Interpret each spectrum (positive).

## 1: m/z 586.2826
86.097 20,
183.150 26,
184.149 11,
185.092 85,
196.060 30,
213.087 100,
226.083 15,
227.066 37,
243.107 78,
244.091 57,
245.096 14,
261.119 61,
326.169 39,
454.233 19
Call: Ion C24H40N7O10+, likely [M+H]+ of C24H39N7O10; structure open. Confidence 0.98. tR 2.2 min.
Candidates for C24H39N7O10 [M+H]+, with the chance of each: CC(C)CC(NC(=O)C1CCCN1C(=O)C(N)CC(=O)O)C(=O)NC(CCC(N)=O)C(=O)NC(CC(N)=O)C(=O)O (in silico) 0.12 | not listed 0.88
Annotated peaks: 86.097 C5H12N+ | 183.150 C10H19N2O+ | 185.092 C8H13N2O3+ | 261.119 C9H17N4O5+

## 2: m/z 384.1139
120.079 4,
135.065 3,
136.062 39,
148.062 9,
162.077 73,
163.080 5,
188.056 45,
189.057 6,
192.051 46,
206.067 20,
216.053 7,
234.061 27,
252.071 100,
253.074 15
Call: Putatively S-N6-succinyladenosine (C14H17N5O8, [M+H]+): O=C(O)CC(Nc1ncnc2c1ncn2C1OC(CO)C(O)C1O)C(=O)O. tR 2.3 min.
Annotated peaks: 136.062 C5H6N5+ protonated adenine | 148.062 C6H6N5+ | 188.056 C8H6N5O+

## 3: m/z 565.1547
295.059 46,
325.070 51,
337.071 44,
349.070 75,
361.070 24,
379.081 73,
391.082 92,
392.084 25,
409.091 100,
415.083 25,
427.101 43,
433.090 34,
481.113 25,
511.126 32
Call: Level 2: Isoschaftoside | C26H28O14 | [M+H]+ | c1cc(-c2cc(=O)c3c(O)c(C4OCC(O)C(O)C4O)c(O)c(C4OC(CO)C(O)C(O)C4O)c3o2)ccc1O. tR 3.4 min.
Annotated peaks: 295.059 C17H11O5+ | 325.070 C18H13O6+ | 337.071 C19H13O6+ | 391.082 C15H19O12+ | 427.101 C22H19O9+ | 433.090 C24H17O8+ | 481.113 C25H21O10+ loss of CH8O4 | 511.126 C26H23O11+ loss of 3 H2O

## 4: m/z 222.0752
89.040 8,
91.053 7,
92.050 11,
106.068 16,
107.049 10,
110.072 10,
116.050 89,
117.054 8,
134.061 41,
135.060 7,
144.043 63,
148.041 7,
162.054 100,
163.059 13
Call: Ion C11H12NO4+, likely [M+H]+ of C11H11NO4; structure open. Confidence 0.98. tR 3.5 min.
Candidates for C11H11NO4 [M+H]+, with the chance of each: 3,5-dihydroxy-3-(2-oxopropyl)-1H-indol-2-one, CC(=O)CC1(O)C(=O)Nc2ccc(O)cc21 0.22 | Methyl 5-hydroxyoxindole-3-acetate, COC(=O)CC1C(=O)Nc2ccc(O)cc21 0.16 | (7-hydroxy-2-oxo-3,4-dihydro-1H-quinolin-3-yl) acetate, CC(=O)OC1Cc2ccc(O)cc2NC1=O 0.03 | not listed 0.59
Annotated peaks: 91.053 C7H7+ | 92.050 C6H6N+ | 107.049 C7H7O+ | 116.050 C8H6N+ | 134.061 C8H8NO+ loss of C3H4O3 | 144.043 C9H6NO+ loss of C2H6O3 | 162.054 C9H8NO2+ loss of C2H4O2

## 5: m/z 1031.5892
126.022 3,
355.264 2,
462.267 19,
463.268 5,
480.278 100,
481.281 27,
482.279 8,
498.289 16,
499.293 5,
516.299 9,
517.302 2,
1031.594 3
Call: The ion is C52H91N2O14S2+. Confidence 1.00. tR 4.0 min.
Candidates for C26H45NO7S [2M+H]+, with the chance of each: taurohyocholic acid, CC(CCC(=O)NCCS(=O)(=O)O)C1CCC2C3C(O)C(O)C4CC(O)CCC4(C)C3CCC12C 0.30 | not listed 0.70

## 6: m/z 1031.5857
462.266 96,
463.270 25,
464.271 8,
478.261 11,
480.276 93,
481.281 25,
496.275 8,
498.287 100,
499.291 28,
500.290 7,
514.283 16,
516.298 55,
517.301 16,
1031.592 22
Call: The ion is C52H91N2O14S2+. Confidence 1.00. tR 4.4 min.

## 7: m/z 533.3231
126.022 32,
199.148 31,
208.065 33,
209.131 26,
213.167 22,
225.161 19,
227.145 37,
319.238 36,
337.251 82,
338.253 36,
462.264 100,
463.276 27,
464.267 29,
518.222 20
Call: Level 3: C26H45NO7S | [M+NH4]+ | Taurocholic acid or isomer | C12CC(O)CCC1(C)C1CC(O)C3(C)C(C(C)CCC(=O)NCCS(=O)(=O)O)CCC3C1C(O)C2. tR 4.4 min.
Annotated peaks: 126.022 C2H8NO3S+ | 199.148 C15H19+ | 208.065 C7H14NO4S+ | 213.167 C13H25S+ | 227.145 C13H23OS+ | 462.264 C26H40NO4S+ loss of H9NO3

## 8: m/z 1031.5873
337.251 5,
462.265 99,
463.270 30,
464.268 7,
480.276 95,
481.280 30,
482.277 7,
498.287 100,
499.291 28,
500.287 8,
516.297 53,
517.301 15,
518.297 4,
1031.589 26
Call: The ion is C52H91N2O14S2+. Class: Steroids and steroid derivatives. Confidence 1.00. tR 4.6 min.

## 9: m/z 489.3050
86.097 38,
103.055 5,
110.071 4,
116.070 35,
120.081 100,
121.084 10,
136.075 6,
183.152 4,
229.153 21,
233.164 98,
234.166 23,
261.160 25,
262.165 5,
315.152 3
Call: Ion C26H41N4O5+, likely [M+H]+ of C26H40N4O5; structure open. Confidence 0.96. tR 4.6 min.
Annotated peaks: 86.097 C5H12N+ | 103.055 C8H7+ | 110.071 C5H8N3+ | 116.070 C5H10NO2+ | 120.081 C8H10N+ | 136.075 C8H10NO+ | 229.153 C11H21N2O3+ | 233.164 C14H21N2O+ | 261.160 C15H21N2O2+

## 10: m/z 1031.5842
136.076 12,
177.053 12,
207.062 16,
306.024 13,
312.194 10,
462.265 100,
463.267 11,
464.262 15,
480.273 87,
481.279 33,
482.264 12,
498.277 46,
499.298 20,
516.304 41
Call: The ion is C52H91N2O14S2+. Confidence 1.00. tR 4.7 min.
Candidates for C26H45NO7S [2M+H]+, with the chance of each: Taurocholic acid, CC(CCC(=O)NCCS(=O)(=O)O)C1CCC2C3C(O)CC4CC(O)CCC4(C)C3CC(O)C12C 0.30 | taurohyocholic acid, CC(CCC(=O)NCCS(=O)(=O)O)C1CCC2C3C(O)C(O)C4CC(O)CCC4(C)C3CCC12C 0.05 | CC(CCC(=O)NCCS(=O)(=O)O)C1C(O)CC2C3C(O)CC4CC(O)CCC4(C)C3CCC21C 0.05 | not listed 0.60
Annotated peaks: 136.076 C8H10NO+ | 177.053 C10H9O3+ | 312.194 C20H26NO2+

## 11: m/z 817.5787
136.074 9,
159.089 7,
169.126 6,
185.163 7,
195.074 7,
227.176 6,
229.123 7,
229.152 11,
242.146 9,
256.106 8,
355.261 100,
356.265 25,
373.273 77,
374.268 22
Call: The ion is C48H81O10+. Confidence 0.94. tR 5.4 min.
Annotated peaks: 227.176 C17H23+ | 229.123 C15H17O2+ | 355.261 C24H35O2+ | 373.273 C24H37O3+

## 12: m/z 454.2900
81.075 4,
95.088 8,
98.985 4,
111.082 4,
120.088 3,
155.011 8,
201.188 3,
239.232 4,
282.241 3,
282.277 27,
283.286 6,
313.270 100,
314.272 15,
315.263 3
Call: [M+H]+ of LPE 16:0, C21H44NO7P (rule-based lipid annotation). tR 6.6 min.
Annotated peaks: 111.082 C7H11O+ | 282.277 C18H36NO+ | 313.270 C19H37O3+

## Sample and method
Organism: Mus musculus
Acquired on: maXis
Study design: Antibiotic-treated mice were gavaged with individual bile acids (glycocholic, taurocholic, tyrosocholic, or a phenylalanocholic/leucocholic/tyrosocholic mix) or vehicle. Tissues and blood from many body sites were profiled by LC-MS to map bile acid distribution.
Health: healthy
Extract: methanol-water (7:3)
Treatment: gavage of phenylalanocholic, leucocholic and tyrosocholic acid mix
Background: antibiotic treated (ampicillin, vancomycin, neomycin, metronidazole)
Material: ileum
Method: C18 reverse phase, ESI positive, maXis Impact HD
Project: Antibiotic Mice All Tissue
Tags: Antibiotics, Bile Acids, Mice tissue
